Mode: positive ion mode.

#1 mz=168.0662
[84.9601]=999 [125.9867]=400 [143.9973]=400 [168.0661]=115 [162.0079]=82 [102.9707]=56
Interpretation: Not annotated. tR 10.4 min.

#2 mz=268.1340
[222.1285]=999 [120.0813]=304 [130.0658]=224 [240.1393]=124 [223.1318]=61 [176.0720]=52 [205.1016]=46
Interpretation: Tentative composition C17H18NO2+. May be an in-source fragment. tR 18.1 min.
Peak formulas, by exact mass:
240.1393 C16H18NO+ (CO lost)
222.1285 C16H16N+ (CH2O2 lost)
205.1016 C16H13+ (CH5NO2 lost)
130.0658 C9H8N+ (C8H10O2 lost)
120.0813 C8H10N+ (C9H8O2 lost)

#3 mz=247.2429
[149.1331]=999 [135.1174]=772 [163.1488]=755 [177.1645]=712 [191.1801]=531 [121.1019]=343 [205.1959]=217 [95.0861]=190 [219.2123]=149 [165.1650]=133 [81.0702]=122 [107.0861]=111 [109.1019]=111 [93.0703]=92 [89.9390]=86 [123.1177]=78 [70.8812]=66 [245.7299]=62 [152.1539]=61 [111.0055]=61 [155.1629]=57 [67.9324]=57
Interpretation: Composition C18H31+; not identified further. May be an in-source fragment. tR 30.0 min.
Peak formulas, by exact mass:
205.1959 C15H25+ (C3H6 lost)
191.1801 C14H23+ (C4H8 lost)
177.1645 C13H21+ (C5H10 lost)
165.1650 C12H21+ (C6H10 lost)
163.1488 C12H19+ (C6H12 lost)
149.1331 C11H17+ (C7H14 lost)
135.1174 C10H15+ (C8H16 lost)
123.1177 C9H15+ (C9H16 lost)
121.1019 C9H13+ (C9H18 lost)
109.1019 C8H13+ (C10H18 lost)
107.0861 C8H11+ (C10H20 lost)
95.0861 C7H11+ (C11H20 lost)
93.0703 C7H9+ (C11H22 lost)
81.0702 C6H9+ (C12H22 lost)

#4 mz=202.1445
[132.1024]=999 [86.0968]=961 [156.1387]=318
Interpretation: Likely formula C10H19NO3 ([M+H]+, ion C10H20NO3+). Class: Carboxylic acids and derivatives. tR 10.0 min.
Peak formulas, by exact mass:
156.1387 C9H18NO+ (CH2O2 lost)
132.1024 C6H14NO2+ (C4H6O lost)
86.0968 C5H12N+ (C5H8O3 lost)

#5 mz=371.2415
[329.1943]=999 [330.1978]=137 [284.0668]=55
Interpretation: No annotation. tR 15.8 min.

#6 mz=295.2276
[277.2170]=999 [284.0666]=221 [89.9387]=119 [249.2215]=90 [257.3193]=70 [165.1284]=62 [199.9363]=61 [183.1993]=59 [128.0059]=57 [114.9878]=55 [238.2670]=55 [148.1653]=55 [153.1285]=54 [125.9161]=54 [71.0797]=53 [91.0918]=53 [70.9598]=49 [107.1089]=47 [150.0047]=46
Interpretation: Likely formula C18H30O3 ([M+H]+, ion C18H31O3+). tR 14.1 min.
Peak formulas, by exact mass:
277.2170 C18H29O2+ (H2O lost)
249.2215 C17H29O+ (CH2O2 lost)
165.1284 C11H17O+ (C7H14O2 lost)
153.1285 C10H17O+ (C8H14O2 lost)

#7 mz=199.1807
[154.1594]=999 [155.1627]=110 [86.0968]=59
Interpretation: Composition C11H23N2O+; not identified further. May be an in-source fragment. tR 9.7 min.
Peak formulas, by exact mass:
154.1594 C10H20N+ (CH3NO lost)
86.0968 C5H12N+ (C6H11NO lost)

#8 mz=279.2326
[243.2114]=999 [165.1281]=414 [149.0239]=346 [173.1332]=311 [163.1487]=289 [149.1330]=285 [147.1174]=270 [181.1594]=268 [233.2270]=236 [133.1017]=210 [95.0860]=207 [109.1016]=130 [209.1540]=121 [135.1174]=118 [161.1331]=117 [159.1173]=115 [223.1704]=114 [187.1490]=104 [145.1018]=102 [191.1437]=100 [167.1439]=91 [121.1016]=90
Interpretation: Composition C18H31O2+; not identified further. tR 19.0 min.
Peak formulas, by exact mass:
243.2114 C18H27+ (2 H2O lost)
233.2270 C17H29+ (CH2O2 lost)
223.1704 C14H23O2+ (C4H8 lost)
209.1540 C13H21O2+ (C5H10 lost)
191.1437 C13H19O+ (C5H12O lost)
181.1594 C12H21O+ (C6H10O lost)
167.1439 C11H19O+ (C7H12O lost)
165.1281 C11H17O+ (C7H14O lost)
163.1487 C12H19+ (C6H12O2 lost)
161.1331 C12H17+ (C6H14O2 lost)
149.1330 C11H17+ (C7H14O2 lost)
147.1174 C11H15+ (C7H16O2 lost)
145.1018 C11H13+ (C7H18O2 lost)
135.1174 C10H15+ (C8H16O2 lost)
133.1017 C10H13+ (C8H18O2 lost)
121.1016 C9H13+ (C9H18O2 lost)
109.1016 C8H13+ (C10H18O2 lost)
95.0860 C7H11+ (C11H20O2 lost)

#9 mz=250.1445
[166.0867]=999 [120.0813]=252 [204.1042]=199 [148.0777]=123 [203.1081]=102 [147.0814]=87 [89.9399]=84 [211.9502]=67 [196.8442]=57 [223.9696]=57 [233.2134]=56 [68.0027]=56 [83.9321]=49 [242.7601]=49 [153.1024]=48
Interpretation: Composition C14H20NO3+; not identified further. tR 12.5 min.
Peak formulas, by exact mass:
203.1081 C13H15O2+ (CH5NO lost)
166.0867 C9H12NO2+ (C5H8O lost)
147.0814 C10H11O+ (C4H9NO2 lost)
120.0813 C8H10N+ (C6H10O3 lost)

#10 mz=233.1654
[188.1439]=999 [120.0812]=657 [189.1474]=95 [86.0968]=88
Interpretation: Composition C14H21N2O+; not identified further. Class: Carboxylic acids and derivatives. tR 10.6 min.
Peak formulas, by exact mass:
188.1439 C13H18N+ (CH3NO lost)
120.0812 C8H10N+ (C6H11NO lost)
86.0968 C5H12N+ (C9H9NO lost)

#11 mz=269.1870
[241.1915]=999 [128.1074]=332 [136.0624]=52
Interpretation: Composition C14H25N2O3+; not identified further. tR 12.4 min.
Peak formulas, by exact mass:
241.1915 C13H25N2O2+ (CO lost)
128.1074 C7H14NO+ (C7H11NO2 lost)

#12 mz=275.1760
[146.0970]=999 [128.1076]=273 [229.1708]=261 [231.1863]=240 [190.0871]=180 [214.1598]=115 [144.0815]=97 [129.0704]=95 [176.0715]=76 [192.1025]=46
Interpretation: Composition C16H23N2O2+; not identified further. Another ion of the same compound would help confirm this. tR 14.2 min.
Peak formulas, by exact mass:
231.1863 C15H23N2+ (CO2 lost)
229.1708 C15H21N2+ (CH2O2 lost)
214.1598 C15H20N+ (CH3NO2 lost)
192.1025 C11H14NO2+ (C5H9N lost)
190.0871 C11H12NO2+ (C5H11N lost)
176.0715 C10H10NO2+ (C6H13N lost)
146.0970 C10H12N+ (C6H11NO2 lost)
144.0815 C10H10N+ (C6H13NO2 lost)
129.0704 C10H9+ (C6H14N2O2 lost)
128.1076 C7H14NO+ (C9H9NO lost)

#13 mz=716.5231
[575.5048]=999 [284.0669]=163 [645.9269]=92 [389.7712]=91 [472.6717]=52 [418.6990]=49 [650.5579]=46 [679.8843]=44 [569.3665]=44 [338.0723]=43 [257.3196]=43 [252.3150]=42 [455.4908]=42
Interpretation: Level 3: PE 34:2 | C39H74NO8P | [M+H]+. tR 27.4 min.
Peak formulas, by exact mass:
575.5048 C37H67O4+ (C2H8NO4P lost)

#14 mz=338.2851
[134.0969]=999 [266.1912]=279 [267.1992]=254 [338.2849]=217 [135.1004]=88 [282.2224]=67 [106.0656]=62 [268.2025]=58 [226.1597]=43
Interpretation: Composition C24H36N+; not identified further. Class: Benzene and substituted derivatives. tR 34.1 min.
Peak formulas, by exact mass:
338.2849 C24H36N+ precursor
282.2224 C20H28N+ (C4H8 lost)
267.1992 C19H25N+•
266.1912 C19H24N+ (C5H12 lost)
226.1597 C16H20N+ (C8H16 lost)
134.0969 C9H12N+
106.0656 C7H8N+

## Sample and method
Species: Pseudonocardia
Strain: KRD192
Study: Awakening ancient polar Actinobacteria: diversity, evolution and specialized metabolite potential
